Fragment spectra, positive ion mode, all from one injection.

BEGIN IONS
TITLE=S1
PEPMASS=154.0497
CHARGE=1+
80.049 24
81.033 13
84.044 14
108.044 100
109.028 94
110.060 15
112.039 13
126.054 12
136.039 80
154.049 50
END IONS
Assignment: The ion is C7H8NO3+. RT = 1.2 min.
Assigned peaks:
  154.049 = C7H8NO3+ (precursor)
  136.039 = C7H6NO2+ (loss of H2O)
  126.054 = C6H8NO2+ (loss of CO)
  112.039 = C5H6NO2+ (loss of C2H2O)
  110.060 = C6H8NO+ (loss of CO2)
  109.028 = C6H5O2+ (loss of CH3NO)
  108.044 = C6H6NO+ (loss of CH2O2)
  84.044 = C4H6NO+ (loss of C3H2O2)
  81.033 = C5H5O+ (loss of C2H3NO2)
  80.049 = C5H6N+ (loss of C2H2O3)

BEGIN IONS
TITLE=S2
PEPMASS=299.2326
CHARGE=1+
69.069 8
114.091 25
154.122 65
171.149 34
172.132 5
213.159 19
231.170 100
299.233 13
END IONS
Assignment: Likely formula C16H30N2O3 ([M+H]+, ion C16H31N2O3+). RT = 3.6 min.
Assigned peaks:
  299.233 = C16H31N2O3+ (precursor)
  231.170 = C11H23N2O3+ (loss of C5H8)
  213.159 = C11H21N2O2+ (loss of C5H10O)
  172.132 = C9H18NO2+
  171.149 = C9H19N2O+
  154.122 = C9H16NO+
  114.091 = C6H12NO+
  69.069 = C5H9+

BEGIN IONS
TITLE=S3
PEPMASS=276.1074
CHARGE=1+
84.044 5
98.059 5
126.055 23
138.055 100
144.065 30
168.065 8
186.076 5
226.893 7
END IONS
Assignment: The ion is C11H18NO7+. Likely class: Organooxygen compounds. RT = 1.4 min.
Assigned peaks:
  186.076 = C8H12NO4+ (loss of C3H6O3)
  168.065 = C8H10NO3+
  144.065 = C6H10NO3+
  138.055 = C7H8NO2+
  126.055 = C6H8NO2+
  98.059 = C5H8NO+
  84.044 = C4H6NO+

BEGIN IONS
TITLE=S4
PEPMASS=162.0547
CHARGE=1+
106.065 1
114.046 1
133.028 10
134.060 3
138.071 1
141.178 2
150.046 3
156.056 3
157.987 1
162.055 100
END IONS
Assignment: The ion is C9H8NO2+. RT = 2.5 min.
Possible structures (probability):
  2-(methylcarbamoyl)benzoic acid, CNC(=O)c1ccccc1C(=O)O as [M+H-H2O]+ (7%)
  N-Methylphthalimide, CN1C(=O)c2ccccc2C1=O as [M+H]+ (5%)
  Hippuric acid, O=C(O)CNC(=O)c1ccccc1 as [M+H-H2O]+ (4%)
  not listed (84%)
Assigned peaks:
  162.055 = C9H8NO2+ (precursor)
  134.060 = C8H8NO+ (loss of CO)
  133.028 = C8H5O2+ (loss of CH3N)
  106.065 = C7H8N+ (loss of C2O2)

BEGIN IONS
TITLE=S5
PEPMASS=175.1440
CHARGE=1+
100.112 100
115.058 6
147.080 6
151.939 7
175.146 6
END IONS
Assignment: Likely formula C8H18N2O2 ([M+H]+, ion C8H19N2O2+). Likely class: Carboxylic acids and derivatives. RT = 1.2 min.
Possible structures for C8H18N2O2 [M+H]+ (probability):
  3-amino-2-hydroxyoctanamide, CCCCCC(N)C(O)C(N)=O (8%)
  6-aminohexyl 2-aminoacetate, NCCCCCCOC(=O)CN (5%)
  not listed (87%)
Assigned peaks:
  100.112 = C6H14N+ (loss of C2H5NO2)

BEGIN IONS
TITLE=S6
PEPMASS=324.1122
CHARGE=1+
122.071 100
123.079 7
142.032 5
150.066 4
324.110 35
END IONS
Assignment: The ion is C13H18N5O3S+. RT = 1.1 min.
Assigned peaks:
  324.110 = C13H18N5O3S+ (precursor)
  150.066 = C7H8N3O+
  142.032 = C6H8NOS+
  122.071 = C6H8N3+

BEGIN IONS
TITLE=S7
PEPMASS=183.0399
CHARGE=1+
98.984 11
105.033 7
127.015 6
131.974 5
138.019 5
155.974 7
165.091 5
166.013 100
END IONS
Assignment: Likely formula C7H6N2O4 ([M+H]+, ion C7H7N2O4+). RT = 2.1 min.
Assigned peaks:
  166.013 = C7H4NO4+ (loss of NH3)
  138.019 = C6H4NO3+ (loss of CH3NO)

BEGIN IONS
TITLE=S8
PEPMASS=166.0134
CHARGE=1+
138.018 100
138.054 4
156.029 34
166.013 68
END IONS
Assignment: The ion is C7H4NO4+. RT = 2.1 min.
Assigned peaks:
  166.013 = C7H4NO4+ (precursor)
  138.018 = C6H4NO3+ (loss of CO)

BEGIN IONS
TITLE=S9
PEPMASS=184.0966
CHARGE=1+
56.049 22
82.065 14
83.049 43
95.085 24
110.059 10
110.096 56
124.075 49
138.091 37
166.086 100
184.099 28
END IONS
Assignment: Likely formula C9H13NO3 ([M+H]+, ion C9H14NO3+). RT = 2.6 min.
Assigned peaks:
  166.086 = C9H12NO2+ (loss of H2O)
  138.091 = C8H12NO+ (loss of CH2O2)
  124.075 = C7H10NO+ (loss of C2H4O2)
  110.096 = C7H12N+ (loss of C2H2O3)
  110.059 = C6H8NO+ (loss of C3H6O2)
  95.085 = C7H11+ (loss of C2H3NO3)
  83.049 = C5H7O+
  82.065 = C5H8N+
  56.049 = C3H6N+

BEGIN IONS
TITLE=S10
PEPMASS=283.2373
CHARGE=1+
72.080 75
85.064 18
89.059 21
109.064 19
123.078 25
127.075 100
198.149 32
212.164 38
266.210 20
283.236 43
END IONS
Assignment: Likely formula C16H30N2O2 ([M+H]+, ion C16H31N2O2+). RT = 1.9 min.
Assigned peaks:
  283.236 = C16H31N2O2+ (precursor)
  266.210 = C16H28NO2+ (loss of NH3)
  212.164 = C12H22NO2+ (loss of C4H9N)
  198.149 = C11H20NO2+ (loss of C5H11N)
  127.075 = C7H11O2+
  109.064 = C7H9O+
  85.064 = C5H9O+
  72.080 = C4H10N+

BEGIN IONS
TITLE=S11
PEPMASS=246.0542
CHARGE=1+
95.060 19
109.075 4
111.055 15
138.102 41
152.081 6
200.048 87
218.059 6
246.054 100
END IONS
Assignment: Formula C8H11N3O4S ([M+H]+), rings plus double bonds: 5. No structure assigned. RT = 1.5 min.
Assigned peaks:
  246.054 = C8H12N3O4S+ (precursor)
  218.059 = C7H12N3O3S+ (loss of CO)
  200.048 = C7H10N3O2S+ (loss of CH2O2)
  152.081 = C7H10N3O+ (loss of CH2O3S)
  138.102 = C7H12N3+
  111.055 = C5H7N2O+
  109.075 = C6H9N2+
  95.060 = C5H7N2+

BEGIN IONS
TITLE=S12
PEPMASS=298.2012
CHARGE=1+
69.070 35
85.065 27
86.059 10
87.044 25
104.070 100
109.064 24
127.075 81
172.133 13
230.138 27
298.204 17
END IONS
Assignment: The ion is C16H28NO4+. RT = 5.0 min.
Assigned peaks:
  230.138 = C11H20NO4+ (loss of C5H8)
  172.133 = C9H18NO2+
  127.075 = C7H11O2+
  109.064 = C7H9O+
  104.070 = C4H10NO2+
  87.044 = C4H7O2+
  86.059 = C4H8NO+
  85.065 = C5H9O+
  69.070 = C5H9+

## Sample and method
Source given for the study: environmental samples
Acquired on: Q Exactive
Preparation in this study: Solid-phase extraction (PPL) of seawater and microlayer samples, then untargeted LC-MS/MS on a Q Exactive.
Material: sea surface microlayer
Extract: solid-phase extraction (PPL)
Setting: seaspray mesocosm
Title: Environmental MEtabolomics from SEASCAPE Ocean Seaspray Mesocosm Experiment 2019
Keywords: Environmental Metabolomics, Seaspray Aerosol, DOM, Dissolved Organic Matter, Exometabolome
